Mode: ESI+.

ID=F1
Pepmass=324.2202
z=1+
(81.0700, 14.0) [C6H9+]  (83.0856, 5.5) [C6H11+]  (95.0856, 19.3) [C7H11+]  (97.1012, 4.0) [C7H13+]  (105.9958, 10.8) [C2H4NO2S+]  (109.1013, 12.9) [C8H13+]  (123.1169, 4.6) [C9H15+]  (124.0064, 68.7) [C2H6NO3S+]
(224.2376, 12.7) [C15H30N+ (loss of H4O4S)]  (306.2092, 100.0) [C15H32NO3S+ (loss of H2O)]  (324.2203, 25.8) [C15H34NO4S+ (precursor)]
$$$$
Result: C15H34NO4S+; most likely C15H33NO4S as [M+H]+. No structure assigned. Likely class: Organic sulfonic acids and derivatives. RT = 8.9 min.
Ranked candidates for C15H33NO4S [M+H]+: 13% CCCCCCCCCCCCC(O)C(N)CS(=O)(=O)O (in silico); 3% CC(C)CCCCCCCCCC(O)C(N)CS(=O)(=O)O (in silico); 84% something else

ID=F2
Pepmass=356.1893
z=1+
(81.0701, 9.1) [C6H9+]  (91.0544, 14.7) [C7H7+]  (93.0701, 14.2) [C7H9+]  (105.0700, 15.8) [C8H9+]  (107.0857, 12.5) [C8H11+]  (119.0856, 13.8) [C9H11+]  (121.1015, 22.0) [C9H13+]  (126.0221, 100.0) [C2H8NO3S+]
(131.0859, 11.3) [C10H11+]  (133.1014, 32.3) [C10H13+]  (135.1169, 20.9) [C10H15+]  (145.1016, 14.5)  (147.1171, 30.6) [C11H15+]  (189.1642, 13.1) [C14H21+]  (203.1798, 10.9) [C15H23+]  (213.1639, 35.5) [C16H21+]
(231.1748, 54.4) [C16H23O+]  (356.1894, 59.5) [C18H30NO4S+ (precursor)]
$$$$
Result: Level 3: related to FA 20:4 amide of taurine, with -C4H8 (-56.0626 Da). So [M+H]+ of C18H29NO4S. Most simply C4H8 fewer (shorter chain), position undetermined. Treat the relationship as a lead only. RT = 8.9 min

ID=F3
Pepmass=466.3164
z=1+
(84.0811, 28.4) [C5H10N+]  (95.0856, 31.2) [C7H11+]  (106.0497, 40.0) [C3H8NO3+]  (107.0857, 45.1) [C8H11+]  (109.1012, 57.0) [C8H13+]  (119.0854, 28.1) [C9H11+]  (121.1011, 52.2) [C9H13+]  (133.1015, 45.8) [C10H13+]
(135.1171, 61.9) [C10H15+]  (147.1168, 50.7) [C11H15+]  (149.1330, 29.4) [C11H17+]  (159.1174, 52.4) [C12H15+]  (161.1325, 65.8) [C12H17+]  (173.1328, 27.7) [C13H17+]  (175.1483, 36.7) [C13H19+]  (187.1485, 43.9) [C14H19+]
(243.2104, 29.0) [C18H27+]  (430.2961, 100.0) [C26H40NO4+ (loss of 2 H2O)]
$$$$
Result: The ion is C26H44NO6+. RT = 8.7 min

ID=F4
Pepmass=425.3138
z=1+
(81.0700, 5.7) [C6H9+]  (83.0857, 4.3) [C6H11+]  (95.0856, 7.2) [C7H11+]  (97.1013, 3.8)  (109.1013, 4.2) [C8H13+]  (111.1168, 2.0)  (142.0264, 12.9) [C2H9NO4P+]  (255.2684, 2.5)
(266.2841, 36.4) [C18H36N+]  (284.2944, 100.0) [C18H38NO+]  (364.2621, 3.1)  (382.2720, 13.8) [C18H41NO5P+ (loss of C2H5N)]
$$$$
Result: C20H46N2O5P+; most likely C20H45N2O5P as [M+H]+. No structure assigned. Likely class: Organic phosphoric acids and derivatives. RT = 9.3 min.
Ranked candidates for C20H45N2O5P [M+H]+: 19% CCCCCCCCCCCCCCCC(O)C(N)COP(=O)(O)OCCN (in silico); 81% something else

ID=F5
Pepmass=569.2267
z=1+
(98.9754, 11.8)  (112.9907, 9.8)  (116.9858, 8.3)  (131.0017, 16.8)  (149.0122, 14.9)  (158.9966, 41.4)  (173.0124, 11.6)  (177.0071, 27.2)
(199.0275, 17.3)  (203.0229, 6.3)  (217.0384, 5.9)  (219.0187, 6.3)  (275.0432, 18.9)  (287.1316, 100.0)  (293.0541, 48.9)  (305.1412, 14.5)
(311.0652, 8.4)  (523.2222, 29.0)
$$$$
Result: Unassigned. RT = 9.2 min

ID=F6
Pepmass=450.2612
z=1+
(79.0545, 3.5)  (81.0701, 12.3) [C6H9+]  (83.0856, 4.4) [C6H11+]  (91.0539, 2.8)  (93.0699, 4.4) [C7H9+]  (95.0855, 14.4) [C7H11+]  (97.1014, 3.0)  (105.0700, 2.1)
(107.0852, 3.3)  (109.1012, 8.6) [C8H13+]  (119.0854, 2.7)  (121.1014, 3.3)  (123.1169, 3.6)  (133.1014, 3.9)  (135.1165, 3.2)  (147.1169, 2.9)
(278.2477, 2.4)  (309.2419, 100.0) [C19H33O3+]
$$$$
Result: LPE 16:2, C21H40NO7P, [M+H]+; lysophosphatidylethanolamine by its class-specific fragments. The chain is known only by its carbons and double bonds. RT = 9.4 min

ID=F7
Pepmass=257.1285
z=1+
(94.0653, 2.1) [C6H8N+ (piece *Nc1ccccc1)]  (123.0441, 1.1) [C7H7O2+]  (140.0682, 0.8)  (146.0601, 0.8) [C9H8NO+]  (164.0706, 2.7) [C9H10NO2+ (piece *C1=CC(=O)C(NC(C)C)=CC1=O)]  (170.0597, 2.2) [C11H8NO+ (loss of C4H9NO)]  (172.0756, 2.5) [C11H10NO+ (loss of C4H7NO)]  (187.0868, 14.1) [C11H11N2O+ (loss of C4H6O)]
(198.0552, 1.3) [C12H8NO2+ (piece *C1=CC(=O)C(Nc2ccccc2)=CC1=O)]  (200.0706, 8.1) [C12H10NO2+ (piece *C1=CC(=O)C(Nc2ccccc2)=CC1=O)]  (201.0786, 2.8)  (215.0819, 32.5) [C12H11N2O2+ (loss of C3H6)]  (216.0887, 1.6)  (257.1286, 100.0) [C15H17N2O2+ (precursor)]
$$$$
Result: Neutral formula C15H16N2O2 ([M+H]+); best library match IPPD-Q, SMILES CC(C)NC1=CC(=O)C(Nc2ccccc2)=CC1=O. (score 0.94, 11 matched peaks). RT = 8.8 min

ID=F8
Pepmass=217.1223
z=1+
(79.0544, 24.7) [C6H7+]  (81.0700, 8.9) [C6H9+]  (91.0544, 13.3) [C7H7+]  (93.0699, 8.5) [C7H9+]  (97.0285, 23.5) [C5H5O2+]  (105.0698, 18.5) [C8H9+]  (107.0856, 15.9) [C8H11+]  (111.0443, 12.4) [C6H7O2+]
(119.0854, 9.7) [C9H11+ (loss of C5H6O2)]  (123.0441, 52.7) [C7H7O2+ (loss of C7H10)]  (133.1013, 15.0) [C10H13+ (loss of C4H4O2)]  (136.0520, 11.3) [C8H8O2+•]  (147.1172, 10.6) [C11H15+ (loss of C3H2O2)]  (149.0599, 31.0) [C9H9O2+ (loss of C5H8)]  (151.0754, 8.4) [C9H11O2+ (loss of C5H6)]  (171.1165, 7.9) [C13H15+ (loss of CH2O2)]
(174.0675, 8.8) [C11H10O2+•]  (217.1227, 100.0) [C14H17O2+ (precursor)]
$$$$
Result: The ion is C14H17O2+. RT = 9.4 min

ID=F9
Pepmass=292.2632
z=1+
(81.0702, 4.7) [C6H9+]  (84.0810, 58.8) [C5H10N+]  (85.0650, 67.5) [C5H9O+]  (93.0700, 3.1)  (95.0857, 5.4) [C7H11+]  (102.0915, 100.0) [C5H12NO+]  (107.0857, 3.2)  (109.1014, 3.2)
(119.0856, 8.4) [C9H11+]  (121.1015, 2.2)  (147.1172, 2.2)  (164.1437, 3.8)  (182.1546, 3.2)  (274.2534, 5.9) [C19H32N+ (loss of H2O)]  (292.2614, 3.9) [C19H34NO+ (precursor)]
$$$$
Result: The ion is C19H34NO+. RT = 8.9 min

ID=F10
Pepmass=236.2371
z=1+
(79.0544, 9.7) [C6H7+]  (81.0701, 92.0) [C6H9+]  (83.0857, 12.2) [C6H11+]  (93.0700, 20.1) [C7H9+]  (95.0856, 39.8) [C7H11+]  (97.1012, 8.1) [C7H13+]  (98.0964, 8.2) [C6H12N+]  (100.1119, 6.6) [C6H14N+]
(107.0855, 20.2) [C8H11+]  (109.1013, 37.8) [C8H13+]  (121.1012, 17.9) [C9H13+]  (123.1169, 37.0) [C9H15+]  (135.1168, 8.1) [C10H15+]  (137.1328, 4.9) [C10H17+ (loss of C6H13N)]  (140.1435, 16.3) [C9H18N+ (loss of C7H12)]  (149.1330, 5.0) [C11H17+ (loss of C5H13N)]
(163.1485, 5.8) [C12H19+ (loss of C4H11N)]  (236.2374, 100.0) [C16H30N+ (precursor)]
$$$$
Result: C16H30N+; most likely C16H29N as [M+H]+. No structure assigned. RT = 9.0 min

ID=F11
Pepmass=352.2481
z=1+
(91.0543, 30.1) [C7H7+]  (97.0648, 24.2) [C6H9O+]  (105.0699, 25.2) [C8H9+]  (117.0699, 22.2) [C9H9+]  (119.0856, 40.0) [C9H11+]  (129.0697, 15.4) [C10H9+]  (131.0857, 23.3) [C10H11+]  (141.0699, 15.7) [C11H9+]
(143.0856, 22.0) [C11H11+]  (145.1013, 57.7)  (157.1012, 18.3)  (159.1170, 28.2) [C12H15+]  (169.1014, 54.3) [C13H13+]  (183.1169, 22.9) [C14H15+]  (185.1325, 19.0) [C14H17+]  (187.1118, 62.3) [C13H15O+]
(205.1225, 100.0) [C13H17O2+]  (299.2003, 29.7) [C20H27O2+ (loss of 2 H2O + NH3)]
$$$$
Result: C20H34NO4+; most likely C20H30O4 as [M+NH4]+. No structure assigned. RT = 9.3 min

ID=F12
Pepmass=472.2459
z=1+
(79.0544, 46.7) [C6H7+]  (81.0699, 32.4) [C6H9+]  (91.0543, 68.8) [C7H7+]  (93.0699, 46.6) [C7H9+]  (95.0856, 32.2) [C7H11+]  (103.0391, 21.9) [C4H7O3+]  (105.0699, 41.3) [C8H9+]  (107.0493, 20.8) [C7H7O+]
(117.0702, 36.5) [C9H9+]  (119.0857, 47.0) [C9H11+]  (121.1013, 28.8) [C9H13+]  (129.0547, 22.4) [C6H9O3+]  (131.0856, 29.2) [C10H11+]  (133.1009, 20.5) [C10H13+]  (149.0964, 21.2) [C10H13O+]  (155.0705, 36.0) [C8H11O3+]
(161.1326, 37.8) [C12H17+]  (331.2265, 100.0) [C21H31O3+]
$$$$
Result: Level 3: LPE 18:5 | C23H38NO7P | [M+H]+. RT = 9.2 min

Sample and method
Source given for the study: environmental samples
Instrument: Q Exactive
Material: seawater dissolved organic matter
Extract: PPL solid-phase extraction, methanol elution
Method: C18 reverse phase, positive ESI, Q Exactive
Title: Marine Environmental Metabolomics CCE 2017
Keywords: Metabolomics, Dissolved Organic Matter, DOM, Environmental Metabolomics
